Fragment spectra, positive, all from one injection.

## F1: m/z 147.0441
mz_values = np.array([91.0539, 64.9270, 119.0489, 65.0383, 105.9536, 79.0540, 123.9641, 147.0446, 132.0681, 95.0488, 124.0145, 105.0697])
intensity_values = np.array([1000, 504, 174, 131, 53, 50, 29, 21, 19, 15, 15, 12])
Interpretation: Composition C9H7O2+; not identified further. (p = 1.00). Elutes at 7.2 min.
Fragment ions: 65.0383 C5H5+ (C4H2O2 lost); 91.0539 C7H7+ (C2O2 lost); 119.0489 C8H7O+ (CO lost); 147.0446 precursor

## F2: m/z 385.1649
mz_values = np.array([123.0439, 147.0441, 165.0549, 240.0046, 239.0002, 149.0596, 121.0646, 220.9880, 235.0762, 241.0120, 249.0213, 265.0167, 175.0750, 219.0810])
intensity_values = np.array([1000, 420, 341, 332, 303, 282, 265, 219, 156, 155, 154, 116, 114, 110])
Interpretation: Composition C22H25O6+; not identified further. (p = 0.94). Elutes at 7.2 min.
Fragment ions: 121.0646 C8H9O+; 123.0439 C7H7O2+; 147.0441 C9H7O2+; 149.0596 C9H9O2+; 165.0549 C9H9O3+; 175.0750 C11H11O2+

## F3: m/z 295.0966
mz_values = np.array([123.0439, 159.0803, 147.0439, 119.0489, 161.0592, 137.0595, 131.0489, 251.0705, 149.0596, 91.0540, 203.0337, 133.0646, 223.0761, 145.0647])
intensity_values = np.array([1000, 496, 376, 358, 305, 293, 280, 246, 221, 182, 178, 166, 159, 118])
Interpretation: Tentative composition C18H15O4+. (p = 0.65). Elutes at 7.1 min.
Fragment ions: 91.0540 C7H7+; 119.0489 C8H7O+ (C10H8O3 lost); 123.0439 C7H7O2+ (C11H8O2 lost); 131.0489 C9H7O+ (C9H8O3 lost); 133.0646 C9H9O+ (C9H6O3 lost); 137.0595 C8H9O2+ (C10H6O2 lost); 145.0647 C10H9O+ (C8H6O3 lost); 147.0439 C9H7O2+ (C9H8O2 lost); 149.0596 C9H9O2+ (C9H6O2 lost); 159.0803 C11H11O+ (C7H4O3 lost); 161.0592 C10H9O2+ (C8H6O2 lost); 203.0337 C11H7O4+ (C7H8 lost); 251.0705 C16H11O3+ (C2H4O lost)

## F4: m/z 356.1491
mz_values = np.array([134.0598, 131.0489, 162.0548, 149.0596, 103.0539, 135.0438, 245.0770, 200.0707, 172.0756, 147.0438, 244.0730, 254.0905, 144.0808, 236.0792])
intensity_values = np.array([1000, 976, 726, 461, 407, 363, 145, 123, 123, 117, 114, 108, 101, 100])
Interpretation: Tentative composition C20H22NO5+. (p = 0.83). Elutes at 7.2 min.
Fragment ions: 103.0539 C8H7+; 131.0489 C9H7O+; 134.0598 C8H8NO+; 135.0438 C8H7O2+; 144.0808 C10H10N+; 147.0438 C9H7O2+; 149.0596 C9H9O2+; 162.0548 C9H8NO2+ (C11H14O3 lost); 172.0756 C11H10NO+ (C9H12O4 lost); 200.0707 C12H10NO2+ (C8H12O3 lost); 244.0730 C14H12O4+•

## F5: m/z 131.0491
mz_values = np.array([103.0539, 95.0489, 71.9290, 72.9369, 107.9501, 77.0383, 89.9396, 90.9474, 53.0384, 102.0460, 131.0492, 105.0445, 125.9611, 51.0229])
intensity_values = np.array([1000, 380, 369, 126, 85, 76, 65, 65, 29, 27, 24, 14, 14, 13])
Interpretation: Composition C9H7O+; not identified further. (p = 1.00). Elutes at 7.1 min.
Fragment ions: 77.0383 C6H5+ (C3H2O lost); 103.0539 C8H7+ (CO lost); 131.0492 precursor

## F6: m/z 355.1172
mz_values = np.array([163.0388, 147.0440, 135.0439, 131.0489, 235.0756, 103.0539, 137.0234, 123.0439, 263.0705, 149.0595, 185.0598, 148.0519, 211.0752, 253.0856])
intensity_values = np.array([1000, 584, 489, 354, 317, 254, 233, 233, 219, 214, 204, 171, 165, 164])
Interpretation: C20H19O6+; most likely C20H18O6 as [M+H]+. No structure assigned. (p = 0.72). Elutes at 7.1 min.
Fragment ions: 103.0539 C8H7+; 123.0439 C7H7O2+; 131.0489 C9H7O+; 135.0439 C8H7O2+; 137.0234 C7H5O3+; 147.0440 C9H7O2+; 148.0519 C9H8O2+•; 149.0595 C9H9O2+; 163.0388 C9H7O3+ (C11H12O3 lost); 185.0598 C12H9O2+ (C8H10O4 lost); 211.0752 C14H11O2+ (C6H8O4 lost); 235.0756 C16H11O2+ (C4H8O4 lost); 253.0856 C16H13O3+ (C4H6O3 lost); 263.0705 C17H11O3+ (C3H8O3 lost)

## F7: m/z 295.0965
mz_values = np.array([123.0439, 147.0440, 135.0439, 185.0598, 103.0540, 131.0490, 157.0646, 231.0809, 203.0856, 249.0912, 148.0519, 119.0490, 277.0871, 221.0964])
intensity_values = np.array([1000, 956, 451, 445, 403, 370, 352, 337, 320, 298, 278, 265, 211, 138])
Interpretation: Composition C18H15O4+; not identified further. (p = 1.00). Elutes at 7.2 min.
Fragment ions: 103.0540 C8H7+ (C10H8O4 lost); 119.0490 C8H7O+ (C10H8O3 lost); 123.0439 C7H7O2+ (C11H8O2 lost); 131.0490 C9H7O+ (C9H8O3 lost); 135.0439 C8H7O2+ (C10H8O2 lost); 147.0440 C9H7O2+ (C9H8O2 lost); 148.0519 C9H8O2+•; 157.0646 C11H9O+ (C7H6O3 lost); 185.0598 C12H9O2+ (C6H6O2 lost); 203.0856 C16H11+ (C2H4O4 lost); 221.0964 C16H13O+ (C2H2O3 lost); 249.0912 C17H13O2+ (CH2O2 lost)

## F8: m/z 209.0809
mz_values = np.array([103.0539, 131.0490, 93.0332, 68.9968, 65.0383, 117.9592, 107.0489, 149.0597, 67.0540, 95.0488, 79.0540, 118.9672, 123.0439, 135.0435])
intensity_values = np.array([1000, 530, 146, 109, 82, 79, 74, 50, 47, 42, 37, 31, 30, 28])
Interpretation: Composition C11H13O4+; not identified further. (p = 1.00). Elutes at 7.0 min.
Ranked candidates: 5-(3,4-Dihydroxybenzyl)-4,5-dihydrofuran-2(3H)-one, O=C1CCC(Cc2ccc(O)c(O)c2)O1 as [M+H]+ 0.17; 4-Hydroxy-(3',4'-dihydroxyphenyl)-valeric acid, O=C(O)CCC(O)Cc1ccc(O)c(O)c1 as [M+H-H2O]+ 0.05; 5-[(2,3-dihydroxyphenyl)methyl]oxolan-2-one, O=C1CCC(Cc2cccc(O)c2O)O1 as [M+H]+ 0.03; other 0.75
Fragment ions: 65.0383 C5H5+ (C6H8O4 lost); 67.0540 C5H7+ (C6H6O4 lost); 68.9968 C3HO2+ (C8H12O2 lost); 93.0332 C6H5O+ (C5H8O3 lost); 95.0488 C6H7O+ (C5H6O3 lost); 103.0539 C8H7+ (C3H6O4 lost); 107.0489 C7H7O+ (C4H6O3 lost); 131.0490 C9H7O+ (C2H6O3 lost); 149.0597 C9H9O2+ (C2H4O2 lost)

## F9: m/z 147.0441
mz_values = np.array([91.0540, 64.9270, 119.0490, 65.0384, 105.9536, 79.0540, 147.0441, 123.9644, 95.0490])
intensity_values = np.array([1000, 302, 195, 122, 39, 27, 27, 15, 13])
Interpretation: Composition C9H7O2+; not identified further. (p = 1.00). Elutes at 7.0 min.
Fragment ions: 65.0384 C5H5+ (C4H2O2 lost); 91.0540 C7H7+ (C2O2 lost); 119.0490 C8H7O+ (CO lost); 147.0441 precursor

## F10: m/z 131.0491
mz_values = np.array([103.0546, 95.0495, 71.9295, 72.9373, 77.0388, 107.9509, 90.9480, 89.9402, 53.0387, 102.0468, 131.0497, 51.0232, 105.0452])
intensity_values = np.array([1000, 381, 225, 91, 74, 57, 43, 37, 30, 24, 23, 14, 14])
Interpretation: Composition C9H7O+; not identified further. (p = 1.00). Elutes at 7.2 min.
Fragment ions: 77.0388 C6H5+ (C3H2O lost); 103.0546 C8H7+ (CO lost); 131.0497 precursor

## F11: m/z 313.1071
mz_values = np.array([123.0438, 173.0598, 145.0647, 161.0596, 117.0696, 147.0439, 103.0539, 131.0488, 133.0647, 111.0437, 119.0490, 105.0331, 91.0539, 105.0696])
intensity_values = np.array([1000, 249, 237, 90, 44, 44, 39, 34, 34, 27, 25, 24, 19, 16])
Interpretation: Composition C18H17O5+; not identified further. (p = 0.99). Elutes at 7.1 min.
Fragment ions: 117.0696 C9H9+ (C9H8O5 lost); 123.0438 C7H7O2+ (C11H10O3 lost); 145.0647 C10H9O+ (C8H8O4 lost); 147.0439 C9H7O2+ (C9H10O3 lost); 161.0596 C10H9O2+ (C8H8O3 lost); 173.0598 C11H9O2+ (C7H8O3 lost)

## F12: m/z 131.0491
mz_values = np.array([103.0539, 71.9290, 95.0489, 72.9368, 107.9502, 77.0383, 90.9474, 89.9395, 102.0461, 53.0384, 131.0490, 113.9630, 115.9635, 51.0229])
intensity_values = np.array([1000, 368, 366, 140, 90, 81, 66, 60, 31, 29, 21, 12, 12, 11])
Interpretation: Composition C9H7O+; not identified further. (p = 1.00). Elutes at 7.2 min.
Fragment ions: 77.0383 C6H5+ (C3H2O lost); 103.0539 C8H7+ (CO lost); 131.0490 precursor

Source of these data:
Organism or sample type: Piper
MS platform: Orbitrap ID-X
Preparation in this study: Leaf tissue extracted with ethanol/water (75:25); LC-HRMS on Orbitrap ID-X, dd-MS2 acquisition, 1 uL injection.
Sample metadata: extract: ethanol/water 75:25; method: LC-HRMS Orbitrap ID-X, dd-MS2, 1 uL injection; material: leaf
Study: Piper Plants LC-HRMS Screening
